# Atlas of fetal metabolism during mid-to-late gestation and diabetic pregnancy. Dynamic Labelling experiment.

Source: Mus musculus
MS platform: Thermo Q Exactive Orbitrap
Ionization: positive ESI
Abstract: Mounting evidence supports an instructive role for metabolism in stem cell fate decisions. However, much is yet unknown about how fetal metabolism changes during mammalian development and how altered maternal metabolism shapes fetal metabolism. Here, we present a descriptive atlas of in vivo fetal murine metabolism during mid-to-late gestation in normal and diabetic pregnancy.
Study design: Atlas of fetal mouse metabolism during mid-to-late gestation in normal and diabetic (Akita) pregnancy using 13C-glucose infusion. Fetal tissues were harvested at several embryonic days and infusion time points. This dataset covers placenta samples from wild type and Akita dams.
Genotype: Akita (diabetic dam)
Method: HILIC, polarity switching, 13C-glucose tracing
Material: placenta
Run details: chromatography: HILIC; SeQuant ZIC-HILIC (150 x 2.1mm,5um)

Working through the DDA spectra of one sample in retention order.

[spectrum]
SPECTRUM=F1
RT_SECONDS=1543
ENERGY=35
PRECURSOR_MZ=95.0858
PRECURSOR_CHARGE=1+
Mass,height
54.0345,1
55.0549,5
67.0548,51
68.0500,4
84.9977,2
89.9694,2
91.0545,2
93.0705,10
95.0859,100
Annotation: The ion is C7H11+.
Peak formulas, by exact mass: 95.0859 = C7H11+ (precursor); 67.0548 = C5H7+ loss of C2H4; 55.0549 = C4H7+ loss of C3H4

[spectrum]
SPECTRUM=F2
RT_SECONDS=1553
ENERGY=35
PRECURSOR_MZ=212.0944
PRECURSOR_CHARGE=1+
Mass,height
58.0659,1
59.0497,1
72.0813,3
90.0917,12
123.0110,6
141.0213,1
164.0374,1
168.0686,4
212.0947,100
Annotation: The ion is C7H18NO4S+. Class: Organic sulfonic acids and derivatives.
Peak formulas, by exact mass: 212.0947 = C7H18NO4S+ (precursor); 168.0686 = C5H14NO3S+ loss of C2H4O; 164.0374 = C5H10NO3S+ loss of C2H8O; 141.0213 = C3H9O4S+ loss of C4H9N; 123.0110 = C3H7O3S+ loss of C4H11NO; 90.0917 = C4H12NO+; 72.0813 = C4H10N+; 59.0497 = C3H7O+; 58.0659 = C3H8N+

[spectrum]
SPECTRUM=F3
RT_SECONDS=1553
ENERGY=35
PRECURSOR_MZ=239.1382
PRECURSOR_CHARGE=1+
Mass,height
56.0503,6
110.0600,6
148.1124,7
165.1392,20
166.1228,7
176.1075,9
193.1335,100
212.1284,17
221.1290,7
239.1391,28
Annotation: The ion is C12H19N2O3+.
Structure candidates for C12H18N2O3 [M+H]+, most likely first: O=C(O)C1C2CNCC(C2)C2CCCC(=O)N21 (4%); 2-amino-6-(2-formyl-5-methylpyrrol-1-yl)hexanoic acid, Cc1ccc(C=O)n1CCCCC(N)C(=O)O (in silico) (4%); O=C(O)C1CC2(CN1)CC1(CCCC1)NC2=O (3%); not listed (89%)
Peak formulas, by exact mass: 239.1391 = C12H19N2O3+ (precursor); 221.1290 = C12H17N2O2+ loss of H2O; 212.1284 = C11H18NO3+ loss of HCN; 193.1335 = C11H17N2O+ loss of CH2O2; 176.1075 = C11H14NO+ loss of CH5NO2; 166.1228 = C10H16NO+ loss of C2H3NO2; 165.1392 = C10H17N2+ loss of C2H2O3; 148.1124 = C10H14N+ loss of C2H5NO3; 110.0600 = C6H8NO+; 56.0503 = C3H6N+

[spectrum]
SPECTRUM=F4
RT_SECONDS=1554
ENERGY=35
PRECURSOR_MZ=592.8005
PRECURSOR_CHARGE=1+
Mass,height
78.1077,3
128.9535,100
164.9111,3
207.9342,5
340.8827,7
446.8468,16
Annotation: No annotation.

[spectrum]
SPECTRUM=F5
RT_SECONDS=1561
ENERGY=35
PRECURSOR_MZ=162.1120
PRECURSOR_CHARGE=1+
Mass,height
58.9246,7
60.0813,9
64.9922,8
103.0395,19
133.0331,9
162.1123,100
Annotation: The ion is C7H16NO3+.
Peak formulas, by exact mass: 162.1123 = C7H16NO3+ (precursor); 103.0395 = C4H7O3+ loss of C3H9N; 60.0813 = C3H10N+

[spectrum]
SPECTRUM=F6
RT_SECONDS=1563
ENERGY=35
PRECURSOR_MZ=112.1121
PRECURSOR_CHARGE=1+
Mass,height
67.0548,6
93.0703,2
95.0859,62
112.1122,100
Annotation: The ion is C7H14N+.
Peak formulas, by exact mass: 112.1122 = C7H14N+ (precursor); 95.0859 = C7H11+ loss of NH3; 67.0548 = C5H7+ loss of C2H7N

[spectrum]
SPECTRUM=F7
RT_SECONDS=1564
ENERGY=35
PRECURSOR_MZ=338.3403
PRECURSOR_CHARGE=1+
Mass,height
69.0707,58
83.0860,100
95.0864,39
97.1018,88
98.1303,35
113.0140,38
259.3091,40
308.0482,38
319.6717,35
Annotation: The ion is C22H44NO+.
Peak formulas, by exact mass: 97.1018 = C7H13+; 95.0864 = C7H11+; 83.0860 = C6H11+; 69.0707 = C5H9+

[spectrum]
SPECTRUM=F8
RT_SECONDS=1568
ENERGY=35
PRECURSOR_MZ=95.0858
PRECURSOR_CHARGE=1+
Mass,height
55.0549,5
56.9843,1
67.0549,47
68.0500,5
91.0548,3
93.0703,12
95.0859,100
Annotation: The ion is C7H11+.
Peak formulas, by exact mass: 95.0859 = C7H11+ (precursor); 67.0549 = C5H7+ loss of C2H4; 55.0549 = C4H7+ loss of C3H4

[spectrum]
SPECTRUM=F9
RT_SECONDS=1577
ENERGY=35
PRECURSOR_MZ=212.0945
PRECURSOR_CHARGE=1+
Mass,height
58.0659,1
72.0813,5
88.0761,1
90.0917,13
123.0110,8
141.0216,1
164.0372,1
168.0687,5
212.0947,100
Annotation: The ion is C7H18NO4S+.
Peak formulas, by exact mass: 212.0947 = C7H18NO4S+ (precursor); 168.0687 = C5H14NO3S+ loss of C2H4O; 164.0372 = C5H10NO3S+ loss of C2H8O; 141.0216 = C3H9O4S+ loss of C4H9N; 123.0110 = C3H7O3S+ loss of C4H11NO; 90.0917 = C4H12NO+; 88.0761 = C4H10NO+; 72.0813 = C4H10N+; 58.0659 = C3H8N+

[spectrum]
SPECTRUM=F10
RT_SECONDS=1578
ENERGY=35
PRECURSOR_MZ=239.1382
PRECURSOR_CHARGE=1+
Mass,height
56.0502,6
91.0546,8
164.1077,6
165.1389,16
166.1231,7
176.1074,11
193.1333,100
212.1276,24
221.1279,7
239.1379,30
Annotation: The ion is C12H19N2O3+.
Structure candidates for C12H18N2O3 [M+H]+, most likely first: O=C(O)C1C2CNCC(C2)C2CCCC(=O)N21 (4%); 2-amino-6-(2-formyl-5-methylpyrrol-1-yl)hexanoic acid, Cc1ccc(C=O)n1CCCCC(N)C(=O)O (in silico) (4%); O=C(O)C1CC2(CN1)CC1(CCCC1)NC2=O (3%); not listed (89%)
Peak formulas, by exact mass: 239.1379 = C12H19N2O3+ (precursor); 221.1279 = C12H17N2O2+ loss of H2O; 212.1276 = C11H18NO3+ loss of HCN; 193.1333 = C11H17N2O+ loss of CH2O2; 176.1074 = C11H14NO+ loss of CH5NO2; 166.1231 = C10H16NO+ loss of C2H3NO2; 165.1389 = C10H17N2+ loss of C2H2O3; 164.1077 = C10H14NO+ loss of C2H5NO2; 91.0546 = C7H7+; 56.0502 = C3H6N+

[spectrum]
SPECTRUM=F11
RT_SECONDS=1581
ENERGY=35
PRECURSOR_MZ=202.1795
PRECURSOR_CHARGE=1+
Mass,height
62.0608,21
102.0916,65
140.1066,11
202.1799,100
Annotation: The ion is C11H24NO2+.
Structure candidates for C11H23NO2 [M+H]+, most likely first: 4-Hydroxy-1-(2-hydroxyethyl)-2,2,6,6-tetramethylpiperidine, CC1(C)CC(O)CC(C)(C)N1CCO (46%); not listed (54%)
Peak formulas, by exact mass: 202.1799 = C11H24NO2+ (precursor); 140.1066 = C8H14NO+ loss of C3H10O; 102.0916 = C5H12NO+; 62.0608 = C2H8NO+

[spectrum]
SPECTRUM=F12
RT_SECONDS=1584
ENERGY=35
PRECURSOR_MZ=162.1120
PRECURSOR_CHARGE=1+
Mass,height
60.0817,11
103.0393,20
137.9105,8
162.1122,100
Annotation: The ion is C7H16NO3+.
Peak formulas, by exact mass: 162.1122 = C7H16NO3+ (precursor); 103.0393 = C4H7O3+ loss of C3H9N; 60.0817 = C3H10N+

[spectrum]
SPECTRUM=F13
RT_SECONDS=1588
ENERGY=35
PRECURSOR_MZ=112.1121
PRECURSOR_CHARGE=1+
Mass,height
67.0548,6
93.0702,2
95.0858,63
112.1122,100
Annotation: The ion is C7H14N+.
Peak formulas, by exact mass: 112.1122 = C7H14N+ (precursor); 95.0858 = C7H11+ loss of NH3; 67.0548 = C5H7+ loss of C2H7N

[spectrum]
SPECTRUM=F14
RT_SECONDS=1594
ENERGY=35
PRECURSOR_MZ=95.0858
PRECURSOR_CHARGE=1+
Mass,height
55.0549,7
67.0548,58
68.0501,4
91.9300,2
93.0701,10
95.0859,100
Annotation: The ion is C7H11+.
Peak formulas, by exact mass: 95.0859 = C7H11+ (precursor); 67.0548 = C5H7+ loss of C2H4; 55.0549 = C4H7+ loss of C3H4

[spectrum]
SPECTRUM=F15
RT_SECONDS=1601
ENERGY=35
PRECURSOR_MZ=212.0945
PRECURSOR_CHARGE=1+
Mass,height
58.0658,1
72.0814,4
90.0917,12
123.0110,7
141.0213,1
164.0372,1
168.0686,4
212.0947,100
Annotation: The ion is C7H18NO4S+.
Peak formulas, by exact mass: 212.0947 = C7H18NO4S+ (precursor); 168.0686 = C5H14NO3S+ loss of C2H4O; 164.0372 = C5H10NO3S+ loss of C2H8O; 141.0213 = C3H9O4S+ loss of C4H9N; 123.0110 = C3H7O3S+ loss of C4H11NO; 90.0917 = C4H12NO+; 72.0814 = C4H10N+; 58.0658 = C3H8N+

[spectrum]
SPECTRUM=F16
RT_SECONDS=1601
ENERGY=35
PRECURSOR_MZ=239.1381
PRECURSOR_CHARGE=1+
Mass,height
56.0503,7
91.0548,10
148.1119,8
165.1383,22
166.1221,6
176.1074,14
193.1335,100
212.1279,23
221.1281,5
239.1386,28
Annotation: The ion is C12H19N2O3+.
Structure candidates for C12H18N2O3 [M+H]+, most likely first: O=C(O)C1C2CNCC(C2)C2CCCC(=O)N21 (4%); 2-amino-6-(2-formyl-5-methylpyrrol-1-yl)hexanoic acid, Cc1ccc(C=O)n1CCCCC(N)C(=O)O (in silico) (4%); O=C(O)C1CC2(CN1)CC1(CCCC1)NC2=O (3%); not listed (89%)
Peak formulas, by exact mass: 239.1386 = C12H19N2O3+ (precursor); 221.1281 = C12H17N2O2+ loss of H2O; 212.1279 = C11H18NO3+ loss of HCN; 193.1335 = C11H17N2O+ loss of CH2O2; 176.1074 = C11H14NO+ loss of CH5NO2; 166.1221 = C10H16NO+ loss of C2H3NO2; 165.1383 = C10H17N2+ loss of C2H2O3; 148.1119 = C10H14N+ loss of C2H5NO3; 91.0548 = C7H7+; 56.0503 = C3H6N+

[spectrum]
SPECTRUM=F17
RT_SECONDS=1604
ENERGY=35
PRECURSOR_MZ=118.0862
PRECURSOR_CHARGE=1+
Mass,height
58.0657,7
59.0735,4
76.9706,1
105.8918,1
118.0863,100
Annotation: The ion is C5H12NO2+.
Peak formulas, by exact mass: 118.0863 = C5H12NO2+ (precursor); 58.0657 = C3H8N+ loss of C2H4O2

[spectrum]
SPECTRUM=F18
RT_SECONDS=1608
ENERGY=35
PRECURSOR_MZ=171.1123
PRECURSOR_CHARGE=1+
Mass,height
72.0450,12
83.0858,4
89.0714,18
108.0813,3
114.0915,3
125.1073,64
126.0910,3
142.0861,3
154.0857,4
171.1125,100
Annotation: The ion is C8H15N2O2+.
Peak formulas, by exact mass: 171.1125 = C8H15N2O2+ (precursor); 154.0857 = C8H12NO2+ loss of NH3; 142.0861 = C7H12NO2+ loss of CH3N; 126.0910 = C7H12NO+ loss of CH3NO; 125.1073 = C7H13N2+ loss of CH2O2; 114.0915 = C6H12NO+ loss of C2H3NO; 108.0813 = C7H10N+ loss of CH5NO2; 89.0714 = C3H9N2O+ loss of C5H6O; 83.0858 = C6H11+ loss of C2H4N2O2; 72.0450 = C3H6NO+ loss of C5H9NO

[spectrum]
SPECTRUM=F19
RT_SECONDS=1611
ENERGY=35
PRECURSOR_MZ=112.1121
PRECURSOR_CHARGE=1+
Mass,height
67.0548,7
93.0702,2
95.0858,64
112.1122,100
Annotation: The ion is C7H14N+.
Peak formulas, by exact mass: 112.1122 = C7H14N+ (precursor); 95.0858 = C7H11+ loss of NH3; 67.0548 = C5H7+ loss of C2H7N

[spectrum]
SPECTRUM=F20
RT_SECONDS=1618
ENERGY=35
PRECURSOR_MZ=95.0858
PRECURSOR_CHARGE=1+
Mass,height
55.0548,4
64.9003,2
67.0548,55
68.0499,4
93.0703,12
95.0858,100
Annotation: The ion is C7H11+.
Peak formulas, by exact mass: 95.0858 = C7H11+ (precursor); 67.0548 = C5H7+ loss of C2H4; 55.0548 = C4H7+ loss of C3H4

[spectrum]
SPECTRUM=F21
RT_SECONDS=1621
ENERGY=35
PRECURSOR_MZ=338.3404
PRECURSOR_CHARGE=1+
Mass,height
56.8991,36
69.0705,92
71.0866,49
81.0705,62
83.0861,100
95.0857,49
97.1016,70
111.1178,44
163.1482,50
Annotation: The ion is C22H44NO+.
Peak formulas, by exact mass: 163.1482 = C12H19+; 111.1178 = C8H15+; 97.1016 = C7H13+; 95.0857 = C7H11+; 83.0861 = C6H11+; 81.0705 = C6H9+; 69.0705 = C5H9+

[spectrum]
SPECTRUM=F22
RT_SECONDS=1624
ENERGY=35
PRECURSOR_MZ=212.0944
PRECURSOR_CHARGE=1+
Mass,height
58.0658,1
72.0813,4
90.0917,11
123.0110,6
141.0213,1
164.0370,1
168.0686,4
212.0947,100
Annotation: The ion is C7H18NO4S+. Class: Organic sulfonic acids and derivatives.
Peak formulas, by exact mass: 212.0947 = C7H18NO4S+ (precursor); 168.0686 = C5H14NO3S+ loss of C2H4O; 164.0370 = C5H10NO3S+ loss of C2H8O; 141.0213 = C3H9O4S+ loss of C4H9N; 123.0110 = C3H7O3S+ loss of C4H11NO; 90.0917 = C4H12NO+; 72.0813 = C4H10N+; 58.0658 = C3H8N+

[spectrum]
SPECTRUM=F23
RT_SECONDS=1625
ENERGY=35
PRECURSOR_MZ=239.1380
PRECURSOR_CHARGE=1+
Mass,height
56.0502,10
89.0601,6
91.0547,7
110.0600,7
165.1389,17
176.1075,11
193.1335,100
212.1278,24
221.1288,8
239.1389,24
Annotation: The ion is C12H19N2O3+. Class: Carboxylic acids and derivatives.
Structure candidates for C12H18N2O3 [M+H]+, most likely first: O=C(O)C1C2CNCC(C2)C2CCCC(=O)N21 (4%); 2-amino-6-(2-formyl-5-methylpyrrol-1-yl)hexanoic acid, Cc1ccc(C=O)n1CCCCC(N)C(=O)O (in silico) (4%); O=C(O)C1CC2(CN1)CC1(CCCC1)NC2=O (3%); not listed (89%)
Peak formulas, by exact mass: 239.1389 = C12H19N2O3+ (precursor); 221.1288 = C12H17N2O2+ loss of H2O; 212.1278 = C11H18NO3+ loss of HCN; 193.1335 = C11H17N2O+ loss of CH2O2; 176.1075 = C11H14NO+ loss of CH5NO2; 165.1389 = C10H17N2+ loss of C2H2O3; 110.0600 = C6H8NO+; 91.0547 = C7H7+; 56.0502 = C3H6N+

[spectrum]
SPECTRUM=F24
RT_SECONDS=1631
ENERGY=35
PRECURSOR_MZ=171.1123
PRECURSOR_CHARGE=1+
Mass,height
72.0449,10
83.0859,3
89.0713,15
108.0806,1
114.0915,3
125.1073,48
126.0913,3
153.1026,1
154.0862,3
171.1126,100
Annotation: The ion is C8H15N2O2+.
Peak formulas, by exact mass: 171.1126 = C8H15N2O2+ (precursor); 154.0862 = C8H12NO2+ loss of NH3; 126.0913 = C7H12NO+ loss of CH3NO; 125.1073 = C7H13N2+ loss of CH2O2; 114.0915 = C6H12NO+ loss of C2H3NO; 89.0713 = C3H9N2O+ loss of C5H6O; 83.0859 = C6H11+ loss of C2H4N2O2; 72.0449 = C3H6NO+ loss of C5H9NO

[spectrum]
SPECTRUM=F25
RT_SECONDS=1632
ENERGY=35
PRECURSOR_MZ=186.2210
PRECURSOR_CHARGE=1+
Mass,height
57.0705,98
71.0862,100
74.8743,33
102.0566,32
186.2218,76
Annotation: The ion is C12H28N+.
Peak formulas, by exact mass: 186.2218 = C12H28N+ (precursor); 71.0862 = C5H11+; 57.0705 = C4H9+

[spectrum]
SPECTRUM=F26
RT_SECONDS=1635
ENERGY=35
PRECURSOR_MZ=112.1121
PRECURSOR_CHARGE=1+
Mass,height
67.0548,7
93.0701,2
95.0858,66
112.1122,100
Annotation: The ion is C7H14N+.
Peak formulas, by exact mass: 112.1122 = C7H14N+ (precursor); 95.0858 = C7H11+ loss of NH3; 67.0548 = C5H7+ loss of C2H7N

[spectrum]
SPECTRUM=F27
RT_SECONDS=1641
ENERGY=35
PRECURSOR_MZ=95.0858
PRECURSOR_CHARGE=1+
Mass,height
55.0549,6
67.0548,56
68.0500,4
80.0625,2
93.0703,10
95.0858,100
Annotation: The ion is C7H11+. May be an in-source fragment.
Peak formulas, by exact mass: 95.0858 = C7H11+ (precursor); 67.0548 = C5H7+ loss of C2H4; 55.0549 = C4H7+ loss of C3H4

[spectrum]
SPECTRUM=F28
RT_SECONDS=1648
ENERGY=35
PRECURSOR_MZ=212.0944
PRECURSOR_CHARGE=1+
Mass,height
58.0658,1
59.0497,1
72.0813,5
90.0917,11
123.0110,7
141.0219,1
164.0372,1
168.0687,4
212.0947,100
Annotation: The ion is C7H18NO4S+. Class: Organic sulfonic acids and derivatives.
Peak formulas, by exact mass: 212.0947 = C7H18NO4S+ (precursor); 168.0687 = C5H14NO3S+ loss of C2H4O; 164.0372 = C5H10NO3S+ loss of C2H8O; 141.0219 = C3H9O4S+ loss of C4H9N; 123.0110 = C3H7O3S+ loss of C4H11NO; 90.0917 = C4H12NO+; 72.0813 = C4H10N+; 59.0497 = C3H7O+; 58.0658 = C3H8N+

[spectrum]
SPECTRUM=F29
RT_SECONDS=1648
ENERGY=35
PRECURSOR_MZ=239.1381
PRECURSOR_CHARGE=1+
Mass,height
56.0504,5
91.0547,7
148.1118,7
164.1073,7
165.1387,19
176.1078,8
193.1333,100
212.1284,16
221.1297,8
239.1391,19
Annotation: The ion is C12H19N2O3+.
Structure candidates for C12H18N2O3 [M+H]+, most likely first: O=C(O)C1C2CNCC(C2)C2CCCC(=O)N21 (4%); 2-amino-6-(2-formyl-5-methylpyrrol-1-yl)hexanoic acid, Cc1ccc(C=O)n1CCCCC(N)C(=O)O (in silico) (4%); O=C(O)C1CC2(CN1)CC1(CCCC1)NC2=O (3%); not listed (89%)
Peak formulas, by exact mass: 239.1391 = C12H19N2O3+ (precursor); 221.1297 = C12H17N2O2+ loss of H2O; 212.1284 = C11H18NO3+ loss of HCN; 193.1333 = C11H17N2O+ loss of CH2O2; 176.1078 = C11H14NO+ loss of CH5NO2; 165.1387 = C10H17N2+ loss of C2H2O3; 164.1073 = C10H14NO+ loss of C2H5NO2; 148.1118 = C10H14N+ loss of C2H5NO3; 91.0547 = C7H7+; 56.0504 = C3H6N+

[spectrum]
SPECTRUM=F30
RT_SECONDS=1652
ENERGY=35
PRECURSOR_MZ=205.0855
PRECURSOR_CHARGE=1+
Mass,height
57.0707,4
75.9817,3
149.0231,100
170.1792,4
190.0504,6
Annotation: The ion is C12H13O3+.
Structure candidates for C12H14O4 [M+H-H2O]+, most likely first: Diethyl phthalate, CCOC(=O)c1ccccc1C(=O)OCC (30%); Monobutyl phthalate, CCCCOC(=O)c1ccccc1C(=O)O (5%); not listed (65%)
Peak formulas, by exact mass: 149.0231 = C8H5O3+ loss of C4H8
